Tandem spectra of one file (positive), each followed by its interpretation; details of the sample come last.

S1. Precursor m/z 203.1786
81.0708 57
91.0547 36 [C7H7+ (C8H16 lost)]
93.0711 28
93.0849 12
95.0847 23 [C7H11+ (C8H12 lost)]
103.0583 14
105.0693 100 [C8H9+ (C7H14 lost)]
109.1016 21 [C8H13+ (C7H10 lost)]
114.0584 12
119.0850 22 [C9H11+ (C6H12 lost)]
121.1006 62 [C9H13+ (C6H10 lost)]
129.0329 12
130.0805 22
131.0861 32 [C10H11+ (C5H12 lost)]
133.1063 28
145.1008 22 [C11H13+ (C4H10 lost)]
147.1161 22 [C11H15+ (C4H8 lost)]
149.1350 11
151.9871 19
153.9822 11
157.0617 14
159.1172 13 [C12H15+ (C3H8 lost)]
159.1256 14
160.1250 11 [C12H16+•]
171.0868 11
177.9547 10
178.9611 15
203.1771 32 [C15H23+ (precursor)]
-> The ion is C15H23+. Confidence 0.99. Retention 697 s.
Possible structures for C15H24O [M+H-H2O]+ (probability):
- b-Caryophyllene oxide, C=C1CCC2OC2(C)CCC2C1CC2(C)C, p=0.26
- other, p=0.74

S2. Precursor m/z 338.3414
55.0530 35
57.0701 32 [C4H9+]
67.0546 17 [C5H7+]
69.0705 26 [C5H9+]
81.0697 35 [C6H9+]
83.0863 62 [C6H11+]
95.0871 39
97.0650 35 [C6H9O+]
97.1008 78 [C7H13+]
100.0755 31 [C5H10NO+]
107.0846 32 [C8H11+]
109.1015 33 [C8H13+]
111.1159 45 [C8H15+]
114.0912 37 [C6H12NO+]
121.1002 28 [C9H13+]
123.1168 24 [C9H15+]
125.0996 37
135.1157 32 [C10H15+]
142.1213 28
149.1309 18
151.1485 15 [C11H19+ (C11H25NO lost)]
163.1498 21
170.1573 20
237.2247 16
303.3040 35 [C22H39+ (H2O + NH3 lost)]
321.3188 46
322.3201 28
338.3422 100 [C22H44NO+ (precursor)]
-> Likely formula C22H43NO ([M+H]+, ion C22H44NO+). Class: Fatty Acyls. Confidence 0.95. Retention 700 s.

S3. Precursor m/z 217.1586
91.0547 9 [C7H7+ (C8H14O lost)]
93.0702 3
103.0542 3
105.0703 23 [C8H9+ (C7H12O lost)]
106.0737 2
109.1022 4
115.0537 5 [C9H7+ (C6H14O lost)]
117.0676 4
117.0742 3
119.0862 4 [C9H11+ (C6H10O lost)]
121.0652 26 [C8H9O+ (C7H12 lost)]
128.0620 7
129.0680 5
131.0488 5 [C9H7O+ (C6H14 lost)]
131.0941 2
132.0562 8
133.0637 3
133.1024 12
135.0800 5 [C9H11O+ (C6H10 lost)]
145.0639 8 [C10H9O+ (C5H12 lost)]
146.0724 19 [C10H10O+•]
147.0779 7
155.0658 3
159.1244 4
161.0958 100 [C11H13O+ (C4H8 lost)]
162.0979 13
202.1715 4
-> The ion is C15H21O+. Confidence 1.00. Retention 709 s.

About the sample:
Species: Dictyotales
Mass spectrometer: UHPLC-ESI-MS qTof
Preparation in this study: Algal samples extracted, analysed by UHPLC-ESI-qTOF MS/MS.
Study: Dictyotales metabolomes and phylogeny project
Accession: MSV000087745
